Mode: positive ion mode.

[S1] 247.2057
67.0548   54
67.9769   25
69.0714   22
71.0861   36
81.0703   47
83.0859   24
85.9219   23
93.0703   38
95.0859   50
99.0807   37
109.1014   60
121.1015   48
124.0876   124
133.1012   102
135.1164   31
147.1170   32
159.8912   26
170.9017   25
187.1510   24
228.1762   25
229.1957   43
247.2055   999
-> Ion formula C17H27O+; adduct and structure open. Elutes at 362 s.
Peaks:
  m/z 247.2055 precursor
  m/z 229.1957 C17H25+ loss of H2O
  m/z 147.1170 C11H15+ loss of C6H12O
  m/z 135.1164 C10H15+ loss of C7H12O
  m/z 133.1012 C10H13+ loss of C7H14O
  m/z 121.1015 C9H13+ loss of C8H14O
  m/z 109.1014 C8H13+ loss of C9H14O
  m/z 99.0807 C6H11O+ loss of C11H16
  m/z 95.0859 C7H11+ loss of C10H16O
  m/z 93.0703 C7H9+ loss of C10H18O
  m/z 83.0859 C6H11+ loss of C11H16O
  m/z 81.0703 C6H9+ loss of C11H18O
  m/z 71.0861 C5H11+ loss of C12H16O
  m/z 67.0548 C5H7+ loss of C12H20O
Ranked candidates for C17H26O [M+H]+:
  heptadeca-8,10,12,14-tetraenal, CCC=CC=CC=CC=CCCCCCCC=O 0.10
  none of these 0.90

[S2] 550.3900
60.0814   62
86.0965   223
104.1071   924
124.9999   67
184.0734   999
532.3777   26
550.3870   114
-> Ion formula C28H57NO7P+; adduct and structure open. Class: Glycerophospholipids. Elutes at 419 s.
Peaks:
  m/z 550.3870 precursor
  m/z 184.0734 C5H15NO4P+
  m/z 124.9999 C2H6O4P+
  m/z 104.1071 C5H14NO+
  m/z 86.0965 C5H12N+
  m/z 60.0814 C3H10N+

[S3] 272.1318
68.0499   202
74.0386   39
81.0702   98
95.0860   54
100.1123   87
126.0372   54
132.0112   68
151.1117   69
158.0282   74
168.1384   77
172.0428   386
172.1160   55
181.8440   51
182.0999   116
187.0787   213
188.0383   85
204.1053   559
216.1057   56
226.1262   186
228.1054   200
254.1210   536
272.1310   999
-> Ion formula C13H22NO3S+; adduct and structure open. Class: Carboxylic acids and derivatives. Elutes at 189 s.
Peaks:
  m/z 272.1310 precursor
  m/z 254.1210 C13H20NO2S+ loss of H2O
  m/z 228.1054 C11H18NO2S+ loss of C2H4O
  m/z 226.1262 C12H20NOS+ loss of CH2O2
  m/z 216.1057 C10H18NO2S+ loss of C3H4O
  m/z 204.1053 C9H18NO2S+ loss of C4H4O
  m/z 188.0383 C7H10NO3S+ loss of C6H12
  m/z 187.0787 C9H15O2S+ loss of C4H7NO
  m/z 182.0999 C10H16NS+ loss of C3H6O3
  m/z 172.1160 C9H18NS+ loss of C4H4O3
  m/z 172.0428 C7H10NO2S+ loss of C6H12O
  m/z 168.1384 C10H18NO+ loss of C3H4O2S
  m/z 151.1117 C10H15O+ loss of C3H7NO2S
  m/z 132.0112 C4H6NO2S+ loss of C9H16O
  m/z 126.0372 C6H8NS+ loss of C7H14O3
  m/z 100.1123 C6H14N+ loss of C7H8O3S
  m/z 95.0860 C7H11+ loss of C6H11NO3S
  m/z 81.0702 C6H9+ loss of C7H13NO3S
  m/z 68.0499 C4H6N+

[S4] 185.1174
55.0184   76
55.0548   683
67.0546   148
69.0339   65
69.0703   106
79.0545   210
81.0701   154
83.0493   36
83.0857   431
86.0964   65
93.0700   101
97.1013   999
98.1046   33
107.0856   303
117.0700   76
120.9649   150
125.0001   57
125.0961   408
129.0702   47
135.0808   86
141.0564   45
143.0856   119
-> Ion formula C10H17O3+; adduct and structure open. Elutes at 391 s.
Peaks:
  m/z 135.0808 C9H11O+ loss of CH6O2
  m/z 125.0961 C8H13O+ loss of C2H4O2
  m/z 117.0700 C9H9+ loss of CH8O3
  m/z 107.0856 C8H11+ loss of C2H6O3
  m/z 97.1013 C7H13+ loss of C3H4O3
  m/z 93.0700 C7H9+ loss of C3H8O3
  m/z 83.0857 C6H11+ loss of C4H6O3
  m/z 81.0701 C6H9+ loss of C4H8O3
  m/z 79.0545 C6H7+ loss of C4H10O3
  m/z 69.0703 C5H9+ loss of C5H8O3
  m/z 69.0339 C4H5O+ loss of C6H12O2
  m/z 67.0546 C5H7+ loss of C5H10O3
  m/z 55.0548 C4H7+ loss of C6H10O3
  m/z 55.0184 C3H3O+ loss of C7H14O2

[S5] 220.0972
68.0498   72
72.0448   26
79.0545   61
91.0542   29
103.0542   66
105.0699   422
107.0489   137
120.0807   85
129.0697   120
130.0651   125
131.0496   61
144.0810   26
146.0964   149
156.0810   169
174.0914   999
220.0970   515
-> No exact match. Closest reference: 2-oxo-1,2,3,4-tetrahydroquinoline-4-carboxylic acid, O=C1CC(C(=O)O)c2ccccc2N1 ([M+H]+ 192.0655), shifted by +28.0313 (+C2H4). Formula C12H13NO3, [M+H]+. The scaffold is a hypothesis. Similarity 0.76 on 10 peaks. Elutes at 171 s.
Peaks:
  m/z 220.0970 precursor
  m/z 174.0914 C11H12NO+ loss of CH2O2
  m/z 156.0810 C11H10N+ loss of CH2O2 + H2O
  m/z 146.0964 C10H12N+ loss of C2H2O3
  m/z 130.0651 C9H8N+ loss of C3H6O3
  m/z 129.0697 C10H9+ loss of C2H5NO3
  m/z 105.0699 C8H9+ loss of C4H5NO3
  m/z 103.0542 C8H7+ loss of C4H7NO3
  m/z 91.0542 C7H7+ loss of C5H7NO3
  m/z 79.0545 C6H7+ loss of C6H7NO3

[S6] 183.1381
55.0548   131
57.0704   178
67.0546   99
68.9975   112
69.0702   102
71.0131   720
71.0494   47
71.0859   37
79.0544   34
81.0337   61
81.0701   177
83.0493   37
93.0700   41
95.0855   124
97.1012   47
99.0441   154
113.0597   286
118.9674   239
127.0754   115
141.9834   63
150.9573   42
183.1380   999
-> C11H19O2+; most likely C11H18O2 as [M+H]+. No structure assigned. Elutes at 412 s.
Peaks:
  m/z 183.1380 precursor
  m/z 127.0754 C7H11O2+ loss of C4H8
  m/z 113.0597 C6H9O2+ loss of C5H10
  m/z 99.0441 C5H7O2+ loss of C6H12
  m/z 97.1012 C7H13+ loss of C4H6O2
  m/z 95.0855 C7H11+ loss of C4H8O2
  m/z 93.0700 C7H9+ loss of C4H10O2
  m/z 83.0493 C5H7O+ loss of C6H12O
  m/z 81.0701 C6H9+ loss of C5H10O2
  m/z 81.0337 C5H5O+ loss of C6H14O
  m/z 79.0544 C6H7+ loss of C5H12O2
  m/z 71.0859 C5H11+ loss of C6H8O2
  m/z 71.0494 C4H7O+ loss of C7H12O
  m/z 71.0131 C3H3O2+ loss of C8H16
  m/z 69.0702 C5H9+ loss of C6H10O2
  m/z 68.9975 C3HO2+ loss of C8H18
  m/z 67.0546 C5H7+ loss of C6H12O2
  m/z 57.0704 C4H9+ loss of C7H10O2
  m/z 55.0548 C4H7+ loss of C7H12O2
Ranked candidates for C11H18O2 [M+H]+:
  2-hexyl-2,3-dihydropyran-4-one, CCCCCCC1CC(=O)C=CO1 0.18
  4-hexyl-3-hydroxycyclopent-2-en-1-one, CCCCCCC1CC(=O)C=C1O 0.04
  3-methyl-2-pentyl-2,3-dihydropyran-4-one, CCCCCC1OC=CC(=O)C1C 0.04
  2-methyl-2-pentyl-3H-pyran-4-one, CCCCCC1(C)CC(=O)C=CO1 0.04
  none of these 0.70

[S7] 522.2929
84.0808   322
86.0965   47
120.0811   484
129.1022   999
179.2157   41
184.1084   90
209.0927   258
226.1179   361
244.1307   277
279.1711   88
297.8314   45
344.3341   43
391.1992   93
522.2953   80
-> C25H40N5O7+; most likely C25H39N5O7 as [M+H]+. No structure assigned. Class: Polypeptides. Elutes at 186 s.
Peaks:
  m/z 522.2953 precursor
  m/z 279.1711 C15H23N2O3+
  m/z 226.1179 C10H16N3O3+
  m/z 209.0927 C10H13N2O3+
  m/z 184.1084 C8H14N3O2+
  m/z 129.1022 C6H13N2O+
  m/z 120.0811 C8H10N+
  m/z 86.0965 C5H12N+
  m/z 84.0808 C5H10N+
Ranked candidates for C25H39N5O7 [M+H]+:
  CC(C)CC(NC(=O)C(Cc1ccccc1)NC(=O)C(CCCCN)NC(=O)C(N)CC(=O)O)C(=O)O (in silico) 0.05
  CCC(C)C(NC(=O)C(Cc1ccccc1)NC(=O)C(CCCCN)NC(=O)C(N)CC(=O)O)C(=O)O (in silico) 0.05
  none of these 0.90

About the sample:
Source: Mus musculus
MS platform: Q Exactive
This injection: material: kidney; sex: female; method: C18 reverse phase, positive ESI, Q Exactive; extract: methanol-water (1:1)
Title: ABX 3D Mouse Plates 17-21
MassIVE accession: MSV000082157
